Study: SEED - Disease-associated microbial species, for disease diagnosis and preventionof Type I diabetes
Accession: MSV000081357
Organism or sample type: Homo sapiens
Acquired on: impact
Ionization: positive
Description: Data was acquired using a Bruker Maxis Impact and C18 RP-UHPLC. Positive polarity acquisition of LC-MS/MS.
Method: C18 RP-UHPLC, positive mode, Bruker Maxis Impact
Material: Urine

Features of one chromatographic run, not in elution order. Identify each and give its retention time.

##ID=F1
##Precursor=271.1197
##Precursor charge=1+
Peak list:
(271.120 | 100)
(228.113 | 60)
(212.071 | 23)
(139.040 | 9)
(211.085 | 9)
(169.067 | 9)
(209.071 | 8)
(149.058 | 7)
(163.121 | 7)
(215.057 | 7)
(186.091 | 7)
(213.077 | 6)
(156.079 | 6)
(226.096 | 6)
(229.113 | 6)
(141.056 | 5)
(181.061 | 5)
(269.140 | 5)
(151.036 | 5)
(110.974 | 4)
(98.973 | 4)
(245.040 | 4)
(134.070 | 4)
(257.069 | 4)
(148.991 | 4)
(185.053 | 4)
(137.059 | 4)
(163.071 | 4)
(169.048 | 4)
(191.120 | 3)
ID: Ion formula C14H15N4O2+; adduct and structure open. Estimated probability 0.95. Elutes at 1.6 min.
Peak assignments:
271.120 = C14H15N4O2+ (precursor)
228.113 = C13H14N3O+ (HNCO lost)
226.096 = C13H12N3O+ (CH3NO lost)
215.057 = C10H7N4O2+ (C4H8 lost)
212.071 = C13H10NO2+ (CH5N3 lost)
211.085 = C13H11N2O+ (CH4N2O lost)
209.071 = C13H9N2O+ (CH6N2O lost)
186.091 = C12H12NO+ (C2H3N3O lost)
169.067 = C12H9O+ (C2H6N4O lost)
156.079 = C11H10N+ (C3H5N3O2 lost)
134.070 = C7H8N3+ (C7H7NO2 lost)

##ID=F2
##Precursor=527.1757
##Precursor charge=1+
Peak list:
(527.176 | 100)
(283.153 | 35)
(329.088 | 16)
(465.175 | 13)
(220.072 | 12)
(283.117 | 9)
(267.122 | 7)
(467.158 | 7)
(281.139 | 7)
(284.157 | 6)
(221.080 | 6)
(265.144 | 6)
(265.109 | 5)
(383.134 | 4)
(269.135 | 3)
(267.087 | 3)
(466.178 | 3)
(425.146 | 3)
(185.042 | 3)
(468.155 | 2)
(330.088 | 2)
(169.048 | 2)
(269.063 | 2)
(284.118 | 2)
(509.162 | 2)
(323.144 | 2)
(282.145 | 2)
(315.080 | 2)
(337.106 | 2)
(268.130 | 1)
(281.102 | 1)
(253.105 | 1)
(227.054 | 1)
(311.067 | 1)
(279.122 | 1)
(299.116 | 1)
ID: Likely formula C22H32O13 ([M+Na]+, ion C22H32NaO13+). Estimated probability 0.91. Elutes at 2.8 min.
Structure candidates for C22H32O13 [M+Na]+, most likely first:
COc1cc(CC(O)CO)ccc1OC1OC(COC(=O)CC(C)(O)CC(=O)O)C(O)C(O)C1O (in silico), p=0.16
something else, p=0.84
Peak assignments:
527.176 = C22H32NaO13+ (precursor)
509.162 = C22H30NaO12+ (H2O lost)
465.175 = C21H30NaO10+ (CH2O3 lost)
337.106 = C20H17O5+ (C2H15NaO8 lost)
323.144 = C15H24NaO6+
267.087 = C13H15O6+
265.109 = C14H17O5+
185.042 = C6H10NaO5+

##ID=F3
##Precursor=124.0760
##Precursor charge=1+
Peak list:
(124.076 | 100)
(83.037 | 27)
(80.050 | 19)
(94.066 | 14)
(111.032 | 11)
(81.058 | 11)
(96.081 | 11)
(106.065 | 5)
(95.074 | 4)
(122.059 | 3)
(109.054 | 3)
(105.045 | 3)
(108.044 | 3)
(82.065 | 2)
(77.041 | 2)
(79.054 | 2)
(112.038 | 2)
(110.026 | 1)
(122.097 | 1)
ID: Likely formula C7H9NO ([M+H]+, ion C7H10NO+). Likely class: Pyridines and derivatives. Estimated probability 0.98. Elutes at 0.4 min.
Peak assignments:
124.076 = C7H10NO+ (precursor)
108.044 = C6H6NO+ (CH4 lost)
106.065 = C7H8N+ (H2O lost)
96.081 = C6H10N+ (CO lost)
94.066 = C6H8N+ (CH2O lost)
82.065 = C5H8N+ (C2H2O lost)
80.050 = C5H6N+ (C2H4O lost)
79.054 = C6H7+ (CH3NO lost)

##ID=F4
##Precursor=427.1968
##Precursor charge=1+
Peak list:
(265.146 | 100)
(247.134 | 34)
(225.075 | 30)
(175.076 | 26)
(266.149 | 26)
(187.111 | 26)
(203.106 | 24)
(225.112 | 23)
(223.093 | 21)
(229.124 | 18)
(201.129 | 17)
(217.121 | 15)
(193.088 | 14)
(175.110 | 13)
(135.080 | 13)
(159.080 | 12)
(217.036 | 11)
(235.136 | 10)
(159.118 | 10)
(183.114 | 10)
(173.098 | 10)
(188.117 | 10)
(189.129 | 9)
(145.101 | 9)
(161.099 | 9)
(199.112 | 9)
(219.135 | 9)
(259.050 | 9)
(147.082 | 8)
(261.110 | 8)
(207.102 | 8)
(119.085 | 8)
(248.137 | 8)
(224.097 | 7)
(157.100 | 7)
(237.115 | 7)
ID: Likely formula C21H30O9 ([M+H]+, ion C21H31O9+). Estimated probability 0.92. Elutes at 1.8 min.
Peak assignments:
265.146 = C15H21O4+ (C6H10O5 lost)
261.110 = C15H17O4+ (C6H14O5 lost)
247.134 = C15H19O3+ (C6H12O6 lost)
237.115 = C13H17O4+ (C8H14O5 lost)
229.124 = C15H17O2+ (C6H14O7 lost)
225.112 = C12H17O4+
225.075 = C11H13O5+
217.121 = C14H17O2+
217.036 = C8H9O7+
207.102 = C12H15O3+
203.106 = C13H15O2+
201.129 = C14H17O+
199.112 = C14H15O+
193.088 = C11H13O3+
189.129 = C13H17O+
187.111 = C13H15O+
175.110 = C12H15O+
175.076 = C11H11O2+
173.098 = C12H13O+
159.118 = C12H15+
159.080 = C11H11O+
157.100 = C12H13+
147.082 = C10H11O+
145.101 = C11H13+
135.080 = C9H11O+
119.085 = C9H11+

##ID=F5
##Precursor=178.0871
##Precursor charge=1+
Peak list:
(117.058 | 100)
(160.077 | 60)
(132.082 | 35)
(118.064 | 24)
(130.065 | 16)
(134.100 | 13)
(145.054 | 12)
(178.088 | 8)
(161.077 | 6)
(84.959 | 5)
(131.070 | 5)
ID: Level 3: related to the [M+H]+ ion of 1-Methylindole-3-carboxylic acid, Cn1cc(C(=O)O)c2ccccc21, with +H2 (+2.0157 Da). Likely C10H11NO2, observed as [M+H]+. Likely change: two more hydrogens (a reduced form). The scaffold is a hypothesis. Elutes at 1.9 min.
Peak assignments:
178.088 = C10H12NO2+ (precursor)
160.077 = C10H10NO+ (H2O lost)
132.082 = C9H10N+ (CH2O2 lost)
130.065 = C9H8N+ (CH4O2 lost)

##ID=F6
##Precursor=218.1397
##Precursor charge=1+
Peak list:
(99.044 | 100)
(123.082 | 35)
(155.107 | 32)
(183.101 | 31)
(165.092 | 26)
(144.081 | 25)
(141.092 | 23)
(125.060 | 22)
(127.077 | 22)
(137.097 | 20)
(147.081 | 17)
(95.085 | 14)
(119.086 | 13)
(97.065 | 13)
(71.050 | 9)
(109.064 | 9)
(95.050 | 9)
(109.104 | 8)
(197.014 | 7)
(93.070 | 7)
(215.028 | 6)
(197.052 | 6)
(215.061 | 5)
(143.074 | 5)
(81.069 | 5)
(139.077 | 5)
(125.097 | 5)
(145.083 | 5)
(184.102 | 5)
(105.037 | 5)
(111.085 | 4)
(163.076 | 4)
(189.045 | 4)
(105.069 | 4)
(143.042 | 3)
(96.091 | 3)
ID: Likely formula C10H16O4 ([M+NH4]+, ion C10H20NO4+). Estimated probability 0.98. Elutes at 1.6 min.
Structure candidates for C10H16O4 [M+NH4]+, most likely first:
6,9-dioxo-decanoic acid, CC(=O)CCC(=O)CCCCC(=O)O, p=0.32
4-acetyl-4-hydroxyoctane-2,7-dione, CC(=O)CCC(O)(CC(C)=O)C(C)=O, p=0.03
something else, p=0.65
Peak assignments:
183.101 = C10H15O3+ (H2O + NH3 lost)
165.092 = C10H13O2+ (2 H2O + NH3 lost)
155.107 = C9H15O2+ (CH5NO2 lost)
147.081 = C10H11O+ (H9NO3 lost)
141.092 = C8H13O2+ (C2H7NO2 lost)
139.077 = C8H11O2+ (C2H9NO2 lost)
137.097 = C9H13O+ (CH7NO3 lost)
127.077 = C7H11O2+ (C3H9NO2 lost)
125.097 = C8H13O+ (C2H7NO3 lost)
125.060 = C7H9O2+ (C3H11NO2 lost)
123.082 = C8H11O+ (C2H9NO3 lost)
119.086 = C9H11+ (CH9NO4 lost)
109.064 = C7H9O+ (C3H11NO3 lost)
99.044 = C5H7O2+ (C5H13NO2 lost)
97.065 = C6H9O+ (C4H11NO3 lost)
95.085 = C7H11+ (C3H9NO4 lost)
95.050 = C6H7O+ (C4H13NO3 lost)
93.070 = C7H9+ (C3H11NO4 lost)
81.069 = C6H9+ (C4H11NO4 lost)
71.050 = C4H7O+ (C6H13NO3 lost)

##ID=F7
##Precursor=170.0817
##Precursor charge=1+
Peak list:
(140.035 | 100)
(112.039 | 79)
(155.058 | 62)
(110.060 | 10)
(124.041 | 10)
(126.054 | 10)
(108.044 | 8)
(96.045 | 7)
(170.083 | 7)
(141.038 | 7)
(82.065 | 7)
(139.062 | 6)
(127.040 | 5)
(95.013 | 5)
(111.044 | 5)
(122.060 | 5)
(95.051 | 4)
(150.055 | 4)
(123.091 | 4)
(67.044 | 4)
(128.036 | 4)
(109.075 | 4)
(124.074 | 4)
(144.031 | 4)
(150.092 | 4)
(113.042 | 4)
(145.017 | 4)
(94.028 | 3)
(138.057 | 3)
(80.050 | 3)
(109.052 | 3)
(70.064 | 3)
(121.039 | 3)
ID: Likely formula C8H11NO3 ([M+H]+, ion C8H12NO3+). Likely class: Phenols. Estimated probability 0.98. Elutes at 0.4 min.
Structure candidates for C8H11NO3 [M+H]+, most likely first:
4-amino-2,5-dimethoxyphenol, COc1cc(O)c(OC)cc1N, p=0.06
5-amino-2,4-dimethoxyphenol, COc1cc(OC)c(O)cc1N, p=0.04
something else, p=0.90
Peak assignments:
170.083 = C8H12NO3+ (precursor)
140.035 = C6H6NO3+ (C2H6 lost)
128.036 = C5H6NO3+ (C3H6 lost)
127.040 = C6H7O3+ (C2H5N lost)
126.054 = C6H8NO2+ (C2H4O lost)
124.041 = C6H6NO2+ (C2H6O lost)
122.060 = C7H8NO+ (CH4O2 lost)
112.039 = C5H6NO2+ (C3H6O lost)
111.044 = C6H7O2+ (C2H5NO lost)
110.060 = C6H8NO+ (C2H4O2 lost)
108.044 = C6H6NO+ (C2H6O2 lost)
96.045 = C5H6NO+ (C3H6O2 lost)
95.051 = C6H7O+ (C2H5NO2 lost)
95.013 = C5H3O2+ (C3H9NO lost)
82.065 = C5H8N+ (C3H4O3 lost)

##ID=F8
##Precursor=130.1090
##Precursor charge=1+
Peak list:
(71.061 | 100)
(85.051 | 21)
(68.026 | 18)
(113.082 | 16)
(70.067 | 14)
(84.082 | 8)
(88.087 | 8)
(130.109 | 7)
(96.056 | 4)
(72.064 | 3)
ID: Likely formula C4H11N5 ([M+H]+, ion C4H12N5+). Likely class: Organonitrogen compounds. Estimated probability 1.00. Elutes at 0.3 min.
Peak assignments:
130.109 = C4H12N5+ (precursor)
113.082 = C4H9N4+ (NH3 lost)
88.087 = C3H10N3+ (CH2N2 lost)
71.061 = C3H7N2+ (CH5N3 lost)
